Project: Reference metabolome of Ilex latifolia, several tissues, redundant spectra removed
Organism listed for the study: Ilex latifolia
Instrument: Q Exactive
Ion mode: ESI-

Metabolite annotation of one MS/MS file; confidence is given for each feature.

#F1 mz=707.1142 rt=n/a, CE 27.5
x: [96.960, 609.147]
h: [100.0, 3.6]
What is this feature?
No annotation.

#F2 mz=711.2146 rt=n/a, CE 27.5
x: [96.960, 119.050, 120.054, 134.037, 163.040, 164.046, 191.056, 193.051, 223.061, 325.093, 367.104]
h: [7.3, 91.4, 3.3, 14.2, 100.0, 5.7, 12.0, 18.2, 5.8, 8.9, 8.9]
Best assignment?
Composition C32H39O18-; not identified further.

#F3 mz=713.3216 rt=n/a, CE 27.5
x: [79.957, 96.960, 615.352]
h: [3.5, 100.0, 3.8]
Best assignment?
No confident match or formula.

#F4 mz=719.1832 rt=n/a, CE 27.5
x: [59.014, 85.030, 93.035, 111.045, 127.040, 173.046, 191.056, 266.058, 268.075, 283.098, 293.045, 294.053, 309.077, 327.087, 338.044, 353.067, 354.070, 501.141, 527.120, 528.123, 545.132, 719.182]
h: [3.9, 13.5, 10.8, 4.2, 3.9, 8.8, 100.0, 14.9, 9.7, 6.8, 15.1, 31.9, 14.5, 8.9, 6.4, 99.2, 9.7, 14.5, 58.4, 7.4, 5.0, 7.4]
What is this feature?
Composition C33H35O18-; not identified further.

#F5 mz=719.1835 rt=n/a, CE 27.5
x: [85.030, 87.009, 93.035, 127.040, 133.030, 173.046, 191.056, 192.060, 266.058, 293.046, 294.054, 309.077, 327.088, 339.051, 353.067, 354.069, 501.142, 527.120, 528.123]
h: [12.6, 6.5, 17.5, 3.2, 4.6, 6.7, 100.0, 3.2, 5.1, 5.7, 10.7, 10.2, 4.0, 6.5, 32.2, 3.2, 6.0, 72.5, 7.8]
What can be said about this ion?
Composition C33H35O18-; not identified further.

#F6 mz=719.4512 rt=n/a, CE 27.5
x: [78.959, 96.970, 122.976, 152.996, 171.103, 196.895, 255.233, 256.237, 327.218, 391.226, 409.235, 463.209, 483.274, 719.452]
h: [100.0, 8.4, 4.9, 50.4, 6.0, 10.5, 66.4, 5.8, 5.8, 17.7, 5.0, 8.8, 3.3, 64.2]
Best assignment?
C37H68O11P-; most likely C37H69O11P as [M-H]-. No structure assigned.

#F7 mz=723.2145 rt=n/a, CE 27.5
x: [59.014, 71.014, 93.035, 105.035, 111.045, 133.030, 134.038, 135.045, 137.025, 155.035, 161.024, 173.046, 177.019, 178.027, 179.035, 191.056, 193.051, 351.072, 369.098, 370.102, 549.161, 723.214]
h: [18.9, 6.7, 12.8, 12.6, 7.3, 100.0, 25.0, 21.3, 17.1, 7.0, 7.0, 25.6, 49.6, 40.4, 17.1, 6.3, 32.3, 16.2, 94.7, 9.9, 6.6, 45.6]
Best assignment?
C33H39O18-; most likely C33H40O18 as [M-H]-. No structure assigned.

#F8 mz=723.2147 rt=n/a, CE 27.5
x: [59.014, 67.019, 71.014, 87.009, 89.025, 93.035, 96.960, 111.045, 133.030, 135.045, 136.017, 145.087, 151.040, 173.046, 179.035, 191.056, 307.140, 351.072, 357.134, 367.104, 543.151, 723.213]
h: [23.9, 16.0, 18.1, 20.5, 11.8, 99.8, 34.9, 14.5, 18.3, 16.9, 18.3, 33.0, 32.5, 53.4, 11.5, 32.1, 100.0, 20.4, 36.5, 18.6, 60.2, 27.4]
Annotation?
C33H39O18-; most likely C33H40O18 as [M-H]-. No structure assigned.

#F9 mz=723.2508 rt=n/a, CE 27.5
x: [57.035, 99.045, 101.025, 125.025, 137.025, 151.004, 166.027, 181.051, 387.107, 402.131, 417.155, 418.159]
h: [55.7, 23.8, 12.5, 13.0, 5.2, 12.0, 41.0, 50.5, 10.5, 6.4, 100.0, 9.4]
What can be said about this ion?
C34H43O17-; most likely C34H44O17 as [M-H]-. No structure assigned.
Candidates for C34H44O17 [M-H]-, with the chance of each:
  COc1cc(C2OCC3C(c4cc(OC)c(OC5OC(COC(=O)CC(C)(O)CC(=O)O)C(O)C(O)C5O)c(OC)c4)OCC23)cc(OC)c1O, p=20%
  other, p=80%

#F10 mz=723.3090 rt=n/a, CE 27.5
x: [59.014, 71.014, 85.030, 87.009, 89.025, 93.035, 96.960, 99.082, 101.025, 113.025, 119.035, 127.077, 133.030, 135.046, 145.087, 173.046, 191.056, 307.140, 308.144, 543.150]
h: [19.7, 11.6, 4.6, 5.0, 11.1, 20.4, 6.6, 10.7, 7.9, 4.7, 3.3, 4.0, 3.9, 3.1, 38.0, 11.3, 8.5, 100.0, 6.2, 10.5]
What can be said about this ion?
Formula only (level 4): ion C32H51O18-; adduct uncertain.

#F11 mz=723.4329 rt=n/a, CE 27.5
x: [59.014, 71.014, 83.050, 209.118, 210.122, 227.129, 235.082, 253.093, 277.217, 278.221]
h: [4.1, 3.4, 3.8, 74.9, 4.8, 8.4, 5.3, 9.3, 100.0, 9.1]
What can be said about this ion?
Precursor ion composition C39H63O12-; no structure assigned.

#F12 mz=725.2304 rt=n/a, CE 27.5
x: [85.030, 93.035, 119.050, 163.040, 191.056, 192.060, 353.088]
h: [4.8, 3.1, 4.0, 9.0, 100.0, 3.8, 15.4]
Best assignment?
C33H41O18-; most likely C33H42O18 as [M-H]-. No structure assigned.

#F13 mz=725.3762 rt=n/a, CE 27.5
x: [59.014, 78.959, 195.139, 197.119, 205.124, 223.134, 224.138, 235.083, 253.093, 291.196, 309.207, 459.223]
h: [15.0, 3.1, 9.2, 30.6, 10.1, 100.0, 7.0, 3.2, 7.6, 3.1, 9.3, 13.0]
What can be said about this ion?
No annotation.

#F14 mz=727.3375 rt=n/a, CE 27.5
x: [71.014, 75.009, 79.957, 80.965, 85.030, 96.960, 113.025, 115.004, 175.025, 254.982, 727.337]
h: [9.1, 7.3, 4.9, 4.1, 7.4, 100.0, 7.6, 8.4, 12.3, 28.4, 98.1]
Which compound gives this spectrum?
C36H55O13S-; most likely C36H56O13S as [M-H]-. No structure assigned.

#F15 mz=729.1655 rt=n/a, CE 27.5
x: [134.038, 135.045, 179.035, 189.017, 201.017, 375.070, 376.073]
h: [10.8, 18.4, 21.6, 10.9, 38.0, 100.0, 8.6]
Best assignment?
No confident match or formula.

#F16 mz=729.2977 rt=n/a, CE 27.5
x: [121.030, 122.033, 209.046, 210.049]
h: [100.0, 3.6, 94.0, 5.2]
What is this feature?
Best ion formula, uncertain: C34H49O17-.

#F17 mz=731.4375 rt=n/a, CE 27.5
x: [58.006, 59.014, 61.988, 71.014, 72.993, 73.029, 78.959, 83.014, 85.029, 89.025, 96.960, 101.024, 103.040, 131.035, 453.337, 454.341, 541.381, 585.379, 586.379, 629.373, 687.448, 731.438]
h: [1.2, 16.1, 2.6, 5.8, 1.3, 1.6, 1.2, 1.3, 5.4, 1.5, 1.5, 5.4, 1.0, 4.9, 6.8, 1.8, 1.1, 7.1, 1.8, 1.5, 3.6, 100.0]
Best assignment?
Composition C41H63O11-; not identified further.

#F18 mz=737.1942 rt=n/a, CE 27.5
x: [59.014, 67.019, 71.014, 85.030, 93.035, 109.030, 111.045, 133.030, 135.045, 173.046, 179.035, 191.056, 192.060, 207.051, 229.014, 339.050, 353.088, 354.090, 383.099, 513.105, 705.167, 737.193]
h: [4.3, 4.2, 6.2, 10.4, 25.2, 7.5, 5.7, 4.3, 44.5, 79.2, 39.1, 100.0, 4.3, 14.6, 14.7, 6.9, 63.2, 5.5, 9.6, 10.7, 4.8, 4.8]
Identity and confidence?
C33H37O19-; most likely C33H38O19 as [M-H]-. No structure assigned.

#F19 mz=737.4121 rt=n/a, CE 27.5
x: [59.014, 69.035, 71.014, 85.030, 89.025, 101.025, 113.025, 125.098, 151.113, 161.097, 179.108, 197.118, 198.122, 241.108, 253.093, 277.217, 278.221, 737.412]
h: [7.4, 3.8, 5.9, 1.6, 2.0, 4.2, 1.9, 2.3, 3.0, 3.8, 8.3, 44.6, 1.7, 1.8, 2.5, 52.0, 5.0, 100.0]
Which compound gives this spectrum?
Best ion formula, uncertain: C39H61O13-.

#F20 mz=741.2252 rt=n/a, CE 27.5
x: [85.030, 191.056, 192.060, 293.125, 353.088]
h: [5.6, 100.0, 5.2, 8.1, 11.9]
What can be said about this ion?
Composition C33H41O19-; not identified further.
